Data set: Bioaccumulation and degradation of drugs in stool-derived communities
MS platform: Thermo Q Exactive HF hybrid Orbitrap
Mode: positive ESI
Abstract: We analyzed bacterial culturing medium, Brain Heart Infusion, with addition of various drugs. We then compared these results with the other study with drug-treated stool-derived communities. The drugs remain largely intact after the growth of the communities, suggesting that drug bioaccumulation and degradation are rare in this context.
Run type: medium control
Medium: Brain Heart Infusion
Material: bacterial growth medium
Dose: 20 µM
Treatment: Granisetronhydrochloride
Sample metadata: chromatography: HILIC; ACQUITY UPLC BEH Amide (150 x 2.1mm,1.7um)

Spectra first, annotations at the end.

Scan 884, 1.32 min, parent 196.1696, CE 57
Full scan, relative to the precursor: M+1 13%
53.0390 1 C4H5+
55.0184 1
55.0548 6 C4H7+
56.0500 1
67.0548 6 C5H7+
69.0704 2 C5H9+
70.0656 2 C4H8N+
79.0547 3 C6H7+
81.0704 6 C6H9+
83.0857 1 C6H11+
84.0449 4 C4H6NO+
84.0813 1
91.0545 1 C7H7+
93.0705 2 C7H9+
95.0859 5 C7H11+
119.0855 1 C9H11+ (C3H11NO lost)
178.1592 1
196.1698 100 C12H22NO+ precursor
Scan 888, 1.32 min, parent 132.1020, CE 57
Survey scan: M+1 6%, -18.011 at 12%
69.0704 7 C5H9+ (CH5NO2 lost)
86.0969 100 C5H12N+ (CH2O2 lost)
90.9038 2
132.1025 2 C6H14NO2+ precursor
Scan 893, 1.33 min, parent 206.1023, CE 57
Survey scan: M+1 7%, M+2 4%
56.0500 17 C3H6N+
57.0580 2
72.0814 6
73.0527 3
74.0603 3 C3H8NO+
80.0497 3
82.0656 22 C5H8N+
84.0812 3 C5H10N+
100.0761 100 C5H10NO+
102.0553 20 C4H8NO2+
114.0919 5 C6H12NO+ (C2H4O4 lost)
128.0711 6 C6H10NO2+ (C2H6O3 lost)
142.0862 7 C7H12NO2+ (CH2O2 + H2O lost)
146.0813 37 C6H12NO3+ (C2H4O2 lost)
160.0969 50 C7H14NO3+ (CH2O2 lost)
188.0913 7 C8H14NO4+ (H2O lost)
206.1020 20 C8H16NO5+ precursor

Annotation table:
884 (196.1696): Level 3: related to the [M+H]+ ion of N-Octyl-2-pyrrolidone, CCCCCCCCN1CCCC1=O, with -H2 (-2.0157 Da). So [M+H]+ of C12H21NO. Probably two fewer hydrogens (one more ring or double bond); the site is not known. Treat the relationship as a lead only.
888 (132.1020): Ion formula C6H14NO2+; adduct and structure open.
893 (206.1023): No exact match. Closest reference: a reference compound, CC(NC(C(=O)O)C(C)O)C(=O)O ([M+H]+ 192.0866), shifted by +14.0157 (+CH2). Formula C8H15NO5, [M+H]+. The scaffold is a hypothesis.
